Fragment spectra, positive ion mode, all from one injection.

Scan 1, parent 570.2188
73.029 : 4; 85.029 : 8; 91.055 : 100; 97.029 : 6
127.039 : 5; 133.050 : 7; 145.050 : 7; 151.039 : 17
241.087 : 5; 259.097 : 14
Likely formula C26H32O13 ([M+NH4]+, ion C26H36NO13+). Class: Benzene and substituted derivatives. Elutes at 315 s.

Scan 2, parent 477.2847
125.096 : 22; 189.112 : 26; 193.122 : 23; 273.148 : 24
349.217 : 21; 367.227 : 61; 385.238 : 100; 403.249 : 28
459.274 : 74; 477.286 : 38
Composition C27H41O7+; not identified further. Elutes at 331 s.

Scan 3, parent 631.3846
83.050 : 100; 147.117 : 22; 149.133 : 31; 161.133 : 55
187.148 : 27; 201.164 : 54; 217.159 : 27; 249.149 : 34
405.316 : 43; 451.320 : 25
Composition C36H55O9+; not identified further. Elutes at 328 s.

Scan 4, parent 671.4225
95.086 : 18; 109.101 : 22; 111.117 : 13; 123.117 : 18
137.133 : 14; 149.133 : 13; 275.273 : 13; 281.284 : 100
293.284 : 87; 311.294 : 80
Likely formula C32H62O14 ([M+H]+, ion C32H63O14+). Elutes at 315 s.

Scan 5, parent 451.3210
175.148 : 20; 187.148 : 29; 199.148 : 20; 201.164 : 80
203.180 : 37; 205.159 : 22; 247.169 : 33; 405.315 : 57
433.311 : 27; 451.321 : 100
C30H42O3, [M+H]+: Dysolenticin B or an isomer (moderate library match). CC(C)=CC1C=C(C2CCC3(C)C4=CCC5C(C)(C)C(=O)CCC5(C)C4CCC23C)C(=O)O1 May be an in-source fragment of scan 3. Elutes at 328 s.

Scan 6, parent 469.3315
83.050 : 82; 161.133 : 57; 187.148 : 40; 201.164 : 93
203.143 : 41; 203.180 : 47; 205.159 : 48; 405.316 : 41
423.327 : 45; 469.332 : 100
Peaks explained: 205.159 C14H21O+, 201.164 C15H21+, 161.133 C12H17+. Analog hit: a known compound | C=C(C)C1CCC2(C(=O)O)CCC3(C)C(CCC4C5(C)CCC(=O)C(C)(C)C5C(O)CC43C)C12 | [M+H]+ | delta -2.0157 | -H2. Formula C30H44O4, [M+H]+. The scaffold is a hypothesis. Elutes at 327 s.

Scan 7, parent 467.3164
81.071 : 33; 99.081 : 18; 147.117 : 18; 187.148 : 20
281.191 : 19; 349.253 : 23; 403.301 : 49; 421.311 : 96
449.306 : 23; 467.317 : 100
Fragment formulas: 421.311 C29H41O2+, 403.301 C29H39O+. Composition C30H43O4+; not identified further. Elutes at 331 s.

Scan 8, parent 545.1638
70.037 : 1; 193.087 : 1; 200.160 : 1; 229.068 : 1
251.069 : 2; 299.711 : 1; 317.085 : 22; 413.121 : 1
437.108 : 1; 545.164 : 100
Fragments: 413.121 C20H22NaO8+, 317.085 C11H18NaO9+, 251.069 C14H12NaO3+. Likely formula C25H30O12 ([M+Na]+, ion C25H30NaO12+). Class: Benzene and substituted derivatives. Elutes at 325 s.

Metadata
Species: Quercus muehlenbergii
Mass spectrometer: Orbitrap Fusion
Sample: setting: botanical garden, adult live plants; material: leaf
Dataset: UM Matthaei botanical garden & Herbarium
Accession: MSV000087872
